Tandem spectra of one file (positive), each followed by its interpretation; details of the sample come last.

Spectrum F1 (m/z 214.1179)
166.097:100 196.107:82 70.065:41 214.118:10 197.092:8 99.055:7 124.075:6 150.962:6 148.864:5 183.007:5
C9H16N3O3+; most likely C9H15N3O3 as [M+H]+. No structure assigned. RT 5.4 min. CE 35.
Fragment ions: 70.065: C4H8N+ (loss of C5H8N2O3) | 99.055: C4H7N2O+ (loss of C5H9NO2) | 124.075: C7H10NO+ (loss of C2H6N2O2) | 166.097: C8H12N3O+ (loss of CH4O2) | 196.107: C9H14N3O2+ (loss of H2O) | 197.092: C9H13N2O3+ (loss of NH3) | 214.118: precursor

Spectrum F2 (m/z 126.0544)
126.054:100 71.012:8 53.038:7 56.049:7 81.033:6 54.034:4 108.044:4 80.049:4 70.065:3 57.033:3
The ion is C6H8NO2+. RT 5.5 min. CE 35.
Fragment ions: 53.038: C4H5+ (loss of C2H3NO2) | 54.034: C3H4N+ (loss of C3H4O2) | 56.049: C3H6N+ (loss of C3H2O2) | 57.033: C3H5O+ (loss of C3H3NO) | 70.065: C4H8N+ (loss of C2O2) | 71.012: C3H3O2+ (loss of C3H5N) | 80.049: C5H6N+ (loss of CH2O2) | 81.033: C5H5O+ (loss of CH3NO) | 108.044: C6H6NO+ (loss of H2O) | 126.054: precursor

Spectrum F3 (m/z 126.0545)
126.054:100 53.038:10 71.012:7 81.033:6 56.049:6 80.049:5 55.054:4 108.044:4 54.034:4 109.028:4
C6H8NO2+; most likely C6H7NO2 as [M+H]+. No structure assigned. RT 5.3 min. CE 35.
Fragment ions: 53.038: C4H5+ (loss of C2H3NO2) | 54.034: C3H4N+ (loss of C3H4O2) | 55.054: C4H7+ (loss of C2HNO2) | 56.049: C3H6N+ (loss of C3H2O2) | 71.012: C3H3O2+ (loss of C3H5N) | 80.049: C5H6N+ (loss of CH2O2) | 81.033: C5H5O+ (loss of CH3NO) | 108.044: C6H6NO+ (loss of H2O) | 109.028: C6H5O2+ (loss of NH3) | 126.054: precursor
Candidates for C6H7NO2 [M+H]+, with the chance of each: 2-methyl-4H-1,4-oxazepin-5-one, CC1=CNC(=O)C=CO1 0.06 | Cc1occc(=O)c1N (in silico) 0.04 | Cc1c(N)occc1=O (in silico) 0.03 | something else 0.87

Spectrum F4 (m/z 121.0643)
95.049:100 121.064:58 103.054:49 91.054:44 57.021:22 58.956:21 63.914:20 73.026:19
The ion is C8H9O+. RT 5.5 min. CE 35.
Fragment ions: 91.054: C7H7+ (loss of CH2O) | 95.049: C6H7O+ (loss of C2H2) | 103.054: C8H7+ (loss of H2O) | 121.064: precursor

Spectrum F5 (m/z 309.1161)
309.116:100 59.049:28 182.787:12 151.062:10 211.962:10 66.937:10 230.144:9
Unassigned. RT 5.6 min. CE 35.

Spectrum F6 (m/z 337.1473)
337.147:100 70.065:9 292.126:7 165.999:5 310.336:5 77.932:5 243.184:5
The ion is C13H22N4NaO5+. Another ion of the same compound would help confirm this. RT 5.4 min. CE 35.
Fragment ions: 70.065: C4H8N+ | 165.999: C4H3N2NaO4+• | 292.126: C12H19N3NaO4+ (loss of CH3NO) | 337.147: precursor

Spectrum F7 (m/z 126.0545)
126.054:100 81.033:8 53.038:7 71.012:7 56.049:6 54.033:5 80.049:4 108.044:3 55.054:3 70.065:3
C6H8NO2+; most likely C6H7NO2 as [M+H]+. No structure assigned. RT 5.4 min. CE 35.
Fragment ions: 53.038: C4H5+ (loss of C2H3NO2) | 54.033: C3H4N+ (loss of C3H4O2) | 55.054: C4H7+ (loss of C2HNO2) | 56.049: C3H6N+ (loss of C3H2O2) | 70.065: C4H8N+ (loss of C2O2) | 71.012: C3H3O2+ (loss of C3H5N) | 80.049: C5H6N+ (loss of CH2O2) | 81.033: C5H5O+ (loss of CH3NO) | 108.044: C6H6NO+ (loss of H2O) | 126.054: precursor
Candidates for C6H7NO2 [M+H]+, with the chance of each: 2-methyl-4H-1,4-oxazepin-5-one, CC1=CNC(=O)C=CO1 0.06 | Cc1occc(=O)c1N (in silico) 0.04 | Cc1c(N)occc1=O (in silico) 0.03 | something else 0.87

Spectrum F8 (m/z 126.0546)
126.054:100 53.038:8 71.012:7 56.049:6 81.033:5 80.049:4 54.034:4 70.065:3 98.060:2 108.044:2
The ion is C6H8NO2+. RT 5.7 min. CE 35.
Fragment ions: 53.038: C4H5+ (loss of C2H3NO2) | 54.034: C3H4N+ (loss of C3H4O2) | 56.049: C3H6N+ (loss of C3H2O2) | 70.065: C4H8N+ (loss of C2O2) | 71.012: C3H3O2+ (loss of C3H5N) | 80.049: C5H6N+ (loss of CH2O2) | 81.033: C5H5O+ (loss of CH3NO) | 98.060: C5H8NO+ (loss of CO) | 108.044: C6H6NO+ (loss of H2O) | 126.054: precursor

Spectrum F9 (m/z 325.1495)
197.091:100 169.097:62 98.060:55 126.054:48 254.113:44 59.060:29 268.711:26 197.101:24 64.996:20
The ion is C14H21N4O5+. RT 5.2 min. CE 35.
Fragment ions: 59.060: C2H7N2+ | 98.060: C5H8NO+ | 126.054: C6H8NO2+ (loss of C8H13N3O3) | 169.097: C8H13N2O2+ (loss of C6H8N2O3) | 197.091: C9H13N2O3+ (loss of C5H8N2O2) | 254.113: C11H16N3O4+ (loss of C3H5NO)

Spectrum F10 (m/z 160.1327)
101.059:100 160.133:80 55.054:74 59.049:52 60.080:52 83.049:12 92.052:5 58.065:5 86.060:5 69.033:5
The ion is C8H18NO2+. RT 5.2 min. CE 35.
Fragment ions: 55.054: C4H7+ (loss of C4H11NO2) | 58.065: C3H8N+ (loss of C5H10O2) | 59.049: C3H7O+ (loss of C5H11NO) | 60.080: C3H10N+ (loss of C5H8O2) | 69.033: C4H5O+ (loss of C4H13NO) | 83.049: C5H7O+ (loss of C3H11NO) | 86.060: C4H8NO+ (loss of C4H10O) | 101.059: C5H9O2+ (loss of C3H9N) | 160.133: precursor

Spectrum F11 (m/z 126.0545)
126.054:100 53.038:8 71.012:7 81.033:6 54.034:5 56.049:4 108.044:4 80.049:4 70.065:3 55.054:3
The ion is C6H8NO2+. RT 5.5 min. CE 35.
Fragment ions: 53.038: C4H5+ (loss of C2H3NO2) | 54.034: C3H4N+ (loss of C3H4O2) | 55.054: C4H7+ (loss of C2HNO2) | 56.049: C3H6N+ (loss of C3H2O2) | 70.065: C4H8N+ (loss of C2O2) | 71.012: C3H3O2+ (loss of C3H5N) | 80.049: C5H6N+ (loss of CH2O2) | 81.033: C5H5O+ (loss of CH3NO) | 108.044: C6H6NO+ (loss of H2O) | 126.054: precursor

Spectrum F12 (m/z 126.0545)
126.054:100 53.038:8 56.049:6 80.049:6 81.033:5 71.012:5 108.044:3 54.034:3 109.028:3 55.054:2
The ion is C6H8NO2+. RT 5.6 min. CE 35.
Fragment ions: 53.038: C4H5+ (loss of C2H3NO2) | 54.034: C3H4N+ (loss of C3H4O2) | 55.054: C4H7+ (loss of C2HNO2) | 56.049: C3H6N+ (loss of C3H2O2) | 71.012: C3H3O2+ (loss of C3H5N) | 80.049: C5H6N+ (loss of CH2O2) | 81.033: C5H5O+ (loss of CH3NO) | 108.044: C6H6NO+ (loss of H2O) | 109.028: C6H5O2+ (loss of NH3) | 126.054: precursor

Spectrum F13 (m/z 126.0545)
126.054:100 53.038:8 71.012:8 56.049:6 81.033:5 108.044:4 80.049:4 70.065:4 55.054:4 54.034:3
The ion is C6H8NO2+. RT 5.7 min. CE 35.
Fragment ions: 53.038: C4H5+ (loss of C2H3NO2) | 54.034: C3H4N+ (loss of C3H4O2) | 55.054: C4H7+ (loss of C2HNO2) | 56.049: C3H6N+ (loss of C3H2O2) | 70.065: C4H8N+ (loss of C2O2) | 71.012: C3H3O2+ (loss of C3H5N) | 80.049: C5H6N+ (loss of CH2O2) | 81.033: C5H5O+ (loss of CH3NO) | 108.044: C6H6NO+ (loss of H2O) | 126.054: precursor

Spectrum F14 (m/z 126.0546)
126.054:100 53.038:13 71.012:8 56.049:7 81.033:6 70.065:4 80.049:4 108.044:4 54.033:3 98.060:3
C6H8NO2+; most likely C6H7NO2 as [M+H]+. No structure assigned. RT 5.3 min. CE 35.
Fragment ions: 53.038: C4H5+ (loss of C2H3NO2) | 54.033: C3H4N+ (loss of C3H4O2) | 56.049: C3H6N+ (loss of C3H2O2) | 70.065: C4H8N+ (loss of C2O2) | 71.012: C3H3O2+ (loss of C3H5N) | 80.049: C5H6N+ (loss of CH2O2) | 81.033: C5H5O+ (loss of CH3NO) | 98.060: C5H8NO+ (loss of CO) | 108.044: C6H6NO+ (loss of H2O) | 126.054: precursor
Candidates for C6H7NO2 [M+H]+, with the chance of each: 2-methyl-4H-1,4-oxazepin-5-one, CC1=CNC(=O)C=CO1 0.06 | Cc1occc(=O)c1N (in silico) 0.04 | Cc1c(N)occc1=O (in silico) 0.03 | something else 0.87

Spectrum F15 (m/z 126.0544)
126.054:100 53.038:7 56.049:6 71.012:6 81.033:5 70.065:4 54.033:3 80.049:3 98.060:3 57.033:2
The ion is C6H8NO2+. RT 5.6 min. CE 35.
Fragment ions: 53.038: C4H5+ (loss of C2H3NO2) | 54.033: C3H4N+ (loss of C3H4O2) | 56.049: C3H6N+ (loss of C3H2O2) | 57.033: C3H5O+ (loss of C3H3NO) | 70.065: C4H8N+ (loss of C2O2) | 71.012: C3H3O2+ (loss of C3H5N) | 80.049: C5H6N+ (loss of CH2O2) | 81.033: C5H5O+ (loss of CH3NO) | 98.060: C5H8NO+ (loss of CO) | 126.054: precursor

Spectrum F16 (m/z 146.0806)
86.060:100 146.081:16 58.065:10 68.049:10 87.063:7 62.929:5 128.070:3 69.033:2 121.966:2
C6H12NO3+; most likely C6H11NO3 as [M+H]+. No structure assigned. RT 5.5 min. CE 35.
Fragment ions: 58.065: C3H8N+ (loss of C3H4O3) | 68.049: C4H6N+ (loss of C2H6O3) | 86.060: C4H8NO+ (loss of C2H4O2) | 146.081: precursor
Candidates for C6H11NO3 [M+H]+, with the chance of each: COC(=O)C1CC(O)CN1 0.43 | something else 0.57

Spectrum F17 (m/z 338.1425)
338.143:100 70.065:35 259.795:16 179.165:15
The ion is C12H21N5NaO5+. Another ion of the same compound would help confirm this. RT 5.6 min. CE 35.
Fragment ions: 70.065: C4H8N+ | 338.143: precursor

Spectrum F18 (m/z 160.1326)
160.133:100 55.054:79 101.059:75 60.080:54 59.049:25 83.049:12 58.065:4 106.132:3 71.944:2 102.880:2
The ion is C8H18NO2+. RT 5.4 min. CE 35.
Fragment ions: 55.054: C4H7+ (loss of C4H11NO2) | 58.065: C3H8N+ (loss of C5H10O2) | 59.049: C3H7O+ (loss of C5H11NO) | 60.080: C3H10N+ (loss of C5H8O2) | 83.049: C5H7O+ (loss of C3H11NO) | 101.059: C5H9O2+ (loss of C3H9N) | 160.133: precursor

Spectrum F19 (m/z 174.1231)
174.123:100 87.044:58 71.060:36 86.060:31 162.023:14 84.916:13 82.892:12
The ion is C7H16N3O2+. RT 5.3 min. CE 35.
Fragment ions: 71.060: C3H7N2+ (loss of C4H9NO2) | 86.060: C4H8NO+ (loss of C3H8N2O) | 87.044: C4H7O2+ (loss of C3H9N3) | 174.123: precursor
Candidates for C7H15N3O2 [M+H]+, with the chance of each: 4-[[amino(dimethylamino)methylidene]amino]butanoic acid, CN(C)C(N)=NCCCC(=O)O 0.07 | CN=C(NC)NCCCC(=O)O (in silico) 0.05 | something else 0.88

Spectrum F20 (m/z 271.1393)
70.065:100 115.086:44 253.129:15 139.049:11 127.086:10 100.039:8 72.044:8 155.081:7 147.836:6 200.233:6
C11H19N4O4+; most likely C11H18N4O4 as [M+H]+. No structure assigned. RT 5.3 min. CE 35.
Fragment ions: 70.065: C4H8N+ | 72.044: C3H6NO+ (loss of C8H13N3O3) | 100.039: C4H6NO2+ (loss of C7H13N3O2) | 115.086: C5H11N2O+ (loss of C6H8N2O3) | 127.086: C6H11N2O+ (loss of C5H8N2O3) | 139.049: C6H7N2O2+ (loss of C5H12N2O2) | 155.081: C7H11N2O2+ (loss of C4H8N2O2) | 253.129: C11H17N4O3+ (loss of H2O)
Candidates for C11H18N4O4 [M+H]+, with the chance of each: CC(=O)NCC(=O)NCC(=O)N1CCCC1C(N)=O (in silico) 0.19 | something else 0.81

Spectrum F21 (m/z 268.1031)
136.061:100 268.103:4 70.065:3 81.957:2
Ion formula probably C10H14N5O4+. RT 5.5 min. CE 35.
Fragment ions: 136.061: C5H6N5+ (loss of C5H8O4) | 268.103: precursor
Candidates for C10H13N5O4 [M+H]+, with the chance of each: 2-(hydroxymethyl)-5-(2-imino-1H-purin-9-yl)oxolane-3,4-diol, N=c1nc2c(c[nH]1)ncn2C1OC(CO)C(O)C1O 0.19 | Adenosine, Nc1ncnc2c1ncn2C1OC(CO)C(O)C1O 0.06 | Nc1nncc2c1ncn2C1OC(CO)C(O)C1O 0.05 | something else 0.70

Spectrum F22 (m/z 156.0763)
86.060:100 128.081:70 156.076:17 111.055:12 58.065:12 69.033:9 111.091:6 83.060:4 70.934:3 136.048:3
The ion is C6H10N3O2+. RT 5.7 min. CE 35.
Fragment ions: 58.065: C3H8N+ (loss of C3H2N2O2) | 69.033: C4H5O+ (loss of C2H5N3O) | 86.060: C4H8NO+ (loss of C2H2N2O) | 111.055: C5H7N2O+ (loss of CH3NO) | 128.081: C5H10N3O+ (loss of CO) | 156.076: precursor

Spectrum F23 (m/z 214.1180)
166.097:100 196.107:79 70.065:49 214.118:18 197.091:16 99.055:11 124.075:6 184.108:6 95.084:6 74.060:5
C9H16N3O3+; most likely C9H15N3O3 as [M+H]+. No structure assigned. RT 5.3 min. CE 35.
Fragment ions: 70.065: C4H8N+ (loss of C5H8N2O3) | 74.060: C3H8NO+ (loss of C6H8N2O2) | 95.084: C7H11+ (loss of C2H5N3O3) | 99.055: C4H7N2O+ (loss of C5H9NO2) | 124.075: C7H10NO+ (loss of C2H6N2O2) | 166.097: C8H12N3O+ (loss of CH4O2) | 184.108: C8H14N3O2+ (loss of CH2O) | 196.107: C9H14N3O2+ (loss of H2O) | 197.091: C9H13N2O3+ (loss of NH3) | 214.118: precursor

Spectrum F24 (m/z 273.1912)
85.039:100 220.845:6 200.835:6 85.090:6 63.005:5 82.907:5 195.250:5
No annotation. RT 5.7 min. CE 35.

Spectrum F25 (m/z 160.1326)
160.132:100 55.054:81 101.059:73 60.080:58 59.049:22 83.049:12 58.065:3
The ion is C8H18NO2+. RT 5.3 min. CE 35.
Fragment ions: 55.054: C4H7+ (loss of C4H11NO2) | 58.065: C3H8N+ (loss of C5H10O2) | 59.049: C3H7O+ (loss of C5H11NO) | 60.080: C3H10N+ (loss of C5H8O2) | 83.049: C5H7O+ (loss of C3H11NO) | 101.059: C5H9O2+ (loss of C3H9N) | 160.132: precursor

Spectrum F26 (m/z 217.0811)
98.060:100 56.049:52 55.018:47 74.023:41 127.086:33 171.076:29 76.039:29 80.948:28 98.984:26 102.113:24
The ion is C8H13N2O5+. RT 5.6 min. CE 35.
Fragment ions: 55.018: C3H3O+ (loss of C5H10N2O4) | 56.049: C3H6N+ (loss of C5H7NO5) | 74.023: C2H4NO2+ (loss of C6H9NO3) | 76.039: C2H6NO2+ (loss of C6H7NO3) | 98.060: C5H8NO+ (loss of C3H5NO4) | 127.086: C6H11N2O+ (loss of C2H2O4) | 171.076: C7H11N2O3+ (loss of CH2O2)

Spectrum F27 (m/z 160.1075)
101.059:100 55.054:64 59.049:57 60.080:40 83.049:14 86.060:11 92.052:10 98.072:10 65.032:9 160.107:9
C6H14N3O2+; most likely C6H13N3O2 as [M+H]+. No structure assigned. RT 5.4 min. CE 35.
Fragment ions: 55.054: C4H7+ (loss of C2H7N3O2) | 59.049: C3H7O+ (loss of C3H7N3O) | 60.080: C3H10N+ (loss of C3H4N2O2) | 83.049: C5H7O+ (loss of CH7N3O) | 86.060: C4H8NO+ (loss of C2H6N2O) | 101.059: C5H9O2+ (loss of CH5N3) | 160.107: precursor
Candidates for C6H13N3O2 [M+H]+, with the chance of each: delta-guanidinovaleric acid, N=C(N)NCCCCC(=O)O 0.38 | something else 0.62

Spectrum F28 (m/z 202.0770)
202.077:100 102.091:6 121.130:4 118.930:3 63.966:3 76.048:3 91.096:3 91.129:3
Not annotated. RT 5.4 min. CE 35.

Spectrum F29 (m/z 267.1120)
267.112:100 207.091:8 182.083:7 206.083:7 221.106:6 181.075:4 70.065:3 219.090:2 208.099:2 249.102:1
C16H15N2O2+; most likely C16H14N2O2 as [M+H]+. No structure assigned. RT 5.2 min. CE 35.
Fragment ions: 70.065: C4H8N+ (loss of C12H7NO2) | 181.075: C12H9N2+ (loss of C4H6O2) | 182.083: C12H10N2+• | 206.083: C14H10N2+• | 207.091: C14H11N2+ (loss of C2H4O2) | 208.099: C14H12N2+• | 219.090: C15H11N2+ (loss of CH4O2) | 221.106: C15H13N2+ (loss of CH2O2) | 249.102: C16H13N2O+ (loss of H2O) | 267.112: precursor

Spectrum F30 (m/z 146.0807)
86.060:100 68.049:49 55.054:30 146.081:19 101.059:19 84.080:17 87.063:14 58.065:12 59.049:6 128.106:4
C6H12NO3+; most likely C6H11NO3 as [M+H]+. No structure assigned. RT 5.7 min. CE 35.
Fragment ions: 55.054: C4H7+ (loss of C2H5NO3) | 58.065: C3H8N+ (loss of C3H4O3) | 59.049: C3H7O+ (loss of C3H5NO2) | 68.049: C4H6N+ (loss of C2H6O3) | 84.080: C5H10N+ (loss of CH2O3) | 86.060: C4H8NO+ (loss of C2H4O2) | 101.059: C5H9O2+ (loss of CH3NO) | 146.081: precursor
Candidates for C6H11NO3 [M+H]+, with the chance of each: COC(=O)C1CC(O)CN1 0.43 | something else 0.57

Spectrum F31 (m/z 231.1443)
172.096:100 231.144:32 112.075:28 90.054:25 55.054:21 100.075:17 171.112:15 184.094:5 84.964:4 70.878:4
C9H19N4O3+; most likely C9H18N4O3 as [M+H]+. No structure assigned. RT 5.7 min. CE 35.
Fragment ions: 55.054: C4H7+ (loss of C5H12N4O3) | 90.054: C3H8NO2+ (loss of C6H11N3O) | 100.075: C5H10NO+ (loss of C4H9N3O2) | 112.075: C6H10NO+ (loss of C3H9N3O2) | 171.112: C8H15N2O2+ (loss of CH4N2O) | 172.096: C8H14NO3+ (loss of CH5N3) | 231.144: precursor
Candidates for C9H18N4O3 [M+H]+, with the chance of each: COC(=O)CNC(=O)CCCCN=C(N)N (in silico) 0.09 | NC(N)=NCCCCC(=O)NCCC(=O)O (in silico) 0.08 | something else 0.83

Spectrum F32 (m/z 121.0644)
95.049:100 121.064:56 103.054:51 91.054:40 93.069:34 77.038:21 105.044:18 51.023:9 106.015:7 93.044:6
The ion is C8H9O+. RT 5.4 min. CE 35.
Fragment ions: 51.023: C4H3+ (loss of C4H6O) | 77.038: C6H5+ (loss of C2H4O) | 91.054: C7H7+ (loss of CH2O) | 93.069: C7H9+ (loss of CO) | 95.049: C6H7O+ (loss of C2H2) | 103.054: C8H7+ (loss of H2O) | 121.064: precursor

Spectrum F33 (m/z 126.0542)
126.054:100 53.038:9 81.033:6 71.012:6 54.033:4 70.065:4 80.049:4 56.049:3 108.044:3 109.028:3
C6H8NO2+; most likely C6H7NO2 as [M+H]+. No structure assigned. RT 5.4 min. CE 35.
Fragment ions: 53.038: C4H5+ (loss of C2H3NO2) | 54.033: C3H4N+ (loss of C3H4O2) | 56.049: C3H6N+ (loss of C3H2O2) | 70.065: C4H8N+ (loss of C2O2) | 71.012: C3H3O2+ (loss of C3H5N) | 80.049: C5H6N+ (loss of CH2O2) | 81.033: C5H5O+ (loss of CH3NO) | 108.044: C6H6NO+ (loss of H2O) | 109.028: C6H5O2+ (loss of NH3) | 126.054: precursor
Candidates for C6H7NO2 [M+H]+, with the chance of each: 2-methyl-4H-1,4-oxazepin-5-one, CC1=CNC(=O)C=CO1 0.06 | Cc1occc(=O)c1N (in silico) 0.04 | Cc1c(N)occc1=O (in silico) 0.03 | something else 0.87

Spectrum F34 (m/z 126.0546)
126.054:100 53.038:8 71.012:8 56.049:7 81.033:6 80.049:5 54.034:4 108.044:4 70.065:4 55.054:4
The ion is C6H8NO2+. RT 5.2 min. CE 35.
Fragment ions: 53.038: C4H5+ (loss of C2H3NO2) | 54.034: C3H4N+ (loss of C3H4O2) | 55.054: C4H7+ (loss of C2HNO2) | 56.049: C3H6N+ (loss of C3H2O2) | 70.065: C4H8N+ (loss of C2O2) | 71.012: C3H3O2+ (loss of C3H5N) | 80.049: C5H6N+ (loss of CH2O2) | 81.033: C5H5O+ (loss of CH3NO) | 108.044: C6H6NO+ (loss of H2O) | 126.054: precursor

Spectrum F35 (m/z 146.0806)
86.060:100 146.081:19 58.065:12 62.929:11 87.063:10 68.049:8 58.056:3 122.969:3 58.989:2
C6H12NO3+; most likely C6H11NO3 as [M+H]+. No structure assigned. RT 5.6 min. CE 35.
Fragment ions: 58.065: C3H8N+ (loss of C3H4O3) | 68.049: C4H6N+ (loss of C2H6O3) | 86.060: C4H8NO+ (loss of C2H4O2) | 146.081: precursor
Candidates for C6H11NO3 [M+H]+, with the chance of each: COC(=O)C1CC(O)CN1 0.43 | something else 0.57

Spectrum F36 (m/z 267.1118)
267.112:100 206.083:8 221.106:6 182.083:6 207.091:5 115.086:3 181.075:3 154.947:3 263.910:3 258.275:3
C16H15N2O2+; most likely C16H14N2O2 as [M+H]+. No structure assigned. RT 5.3 min. CE 35.
Fragment ions: 181.075: C12H9N2+ (loss of C4H6O2) | 182.083: C12H10N2+• | 206.083: C14H10N2+• | 207.091: C14H11N2+ (loss of C2H4O2) | 221.106: C15H13N2+ (loss of CH2O2) | 267.112: precursor

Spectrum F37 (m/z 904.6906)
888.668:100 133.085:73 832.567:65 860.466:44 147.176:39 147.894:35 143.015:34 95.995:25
No annotation. RT 5.4 min. CE 35.

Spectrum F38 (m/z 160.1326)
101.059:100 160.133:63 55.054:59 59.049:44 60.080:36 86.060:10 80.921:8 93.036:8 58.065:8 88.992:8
The ion is C8H18NO2+. RT 5.4 min. CE 35.
Fragment ions: 55.054: C4H7+ (loss of C4H11NO2) | 58.065: C3H8N+ (loss of C5H10O2) | 59.049: C3H7O+ (loss of C5H11NO) | 60.080: C3H10N+ (loss of C5H8O2) | 86.060: C4H8NO+ (loss of C4H10O) | 101.059: C5H9O2+ (loss of C3H9N) | 160.133: precursor

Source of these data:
Source: Homo sapiens
Mass spectrometer: Obitrap ID-X Tribrid
Study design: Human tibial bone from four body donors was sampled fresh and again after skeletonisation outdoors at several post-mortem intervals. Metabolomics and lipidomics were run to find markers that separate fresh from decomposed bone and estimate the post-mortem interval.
This injection: clinical group: deceased body donor; material: tibial bone; time: 790 days post-mortem; decomposition stage: Skeletonised; method: HILIC, positive ESI, metabolomics
Data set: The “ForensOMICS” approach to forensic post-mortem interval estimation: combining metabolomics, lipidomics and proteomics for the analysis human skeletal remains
